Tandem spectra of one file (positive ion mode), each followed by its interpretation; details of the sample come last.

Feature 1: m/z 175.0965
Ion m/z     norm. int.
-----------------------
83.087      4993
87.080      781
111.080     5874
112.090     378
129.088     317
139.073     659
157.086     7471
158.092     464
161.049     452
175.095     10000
C8H14O4, seen as [M+H]+. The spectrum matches Suberic acid, O=C(O)CCCCCCC(=O)O (MSI level 2). Lipid shorthand: FA 8:1;O2. (Lipids and lipid-like molecules > Fatty Acyls). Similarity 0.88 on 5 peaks. Observed at 148 s.

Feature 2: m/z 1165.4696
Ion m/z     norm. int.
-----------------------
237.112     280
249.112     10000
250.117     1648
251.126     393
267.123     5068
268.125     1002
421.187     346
The ion is C56H77O26+. Likely class: Lignan glycosides. Confidence 1.00. Observed at 154 s.
Ranked candidates for C28H38O13 [2M+H]+: Lyoniresinol 9'-glucoside, COc1cc(C2c3c(cc(OC)c(O)c3OC)CC(CO)C2COC2OC(CO)C(O)C(O)C2O)cc(OC)c1O, p=30%; Lyoniresinol 9-glucoside, COc1cc(C2c3c(cc(OC)c(O)c3OC)CC(COC3OC(CO)C(O)C(O)C3O)C2CO)cc(OC)c1O, p=12%; COc1cc(C2c3c(cc(OC)c(OC)c3O)CC(COC3OC(CO)C(O)C(O)C3O)C2CO)cc(O)c1OC, p=3%; not listed, p=55%

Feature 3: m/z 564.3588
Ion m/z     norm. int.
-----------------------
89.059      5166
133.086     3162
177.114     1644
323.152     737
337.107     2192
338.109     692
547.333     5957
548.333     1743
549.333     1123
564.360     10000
The ion is C24H54NO13+. Likely class: Organooxygen compounds. Confidence 1.00. Observed at 164 s.

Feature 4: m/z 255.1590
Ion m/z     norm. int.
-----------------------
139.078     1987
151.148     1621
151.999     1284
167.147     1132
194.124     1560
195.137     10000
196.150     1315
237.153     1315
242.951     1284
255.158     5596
The ion is C14H23O4+. Confidence 0.96. Observed at 260 s.

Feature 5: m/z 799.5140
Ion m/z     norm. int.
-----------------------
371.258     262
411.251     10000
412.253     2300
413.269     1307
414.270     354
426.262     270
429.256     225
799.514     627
The ion is C48H72NaO8+. Likely class: Steroids and steroid derivatives. Confidence 1.00. Observed at 301 s.

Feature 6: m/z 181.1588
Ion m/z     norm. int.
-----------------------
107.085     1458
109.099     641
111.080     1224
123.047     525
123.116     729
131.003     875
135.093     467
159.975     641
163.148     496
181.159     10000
The ion is C12H21O+. Confidence 0.94. Observed at 307 s.
Ranked candidates for C12H20O [M+H]+: 6,10-dimethylbicyclo[4.4.0]decan-3-one, CC1CCCC2(C)CCC(=O)CC12, p=22%; 4,8a-dimethyl-1,2,3,4,5,8-hexahydronaphthalen-4a-ol, CC1CCCC2(C)CC=CCC12O, p=6%; 4a,5-dimethyl-1,3,4,5,6,7,8,8a-octahydronaphthalen-2-one, CC1CCCC2CC(=O)CCC12C, p=4%; not listed, p=68%

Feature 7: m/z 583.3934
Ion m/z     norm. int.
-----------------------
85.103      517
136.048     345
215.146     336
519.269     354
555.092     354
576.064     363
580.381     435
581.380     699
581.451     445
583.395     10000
No annotation. Observed at 430 s.

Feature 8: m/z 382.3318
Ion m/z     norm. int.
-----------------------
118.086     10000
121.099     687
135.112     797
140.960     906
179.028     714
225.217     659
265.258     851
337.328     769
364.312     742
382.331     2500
C23H44NO3+; most likely C23H43NO3 as [M+H]+. No structure assigned. Likely class: Carboxylic acids and derivatives. Confidence 0.97. Observed at 445 s.

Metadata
Sample origin: Homo sapiens
Instrument: maXis
This injection: material: feces
Title: Danone fermentation study
Repository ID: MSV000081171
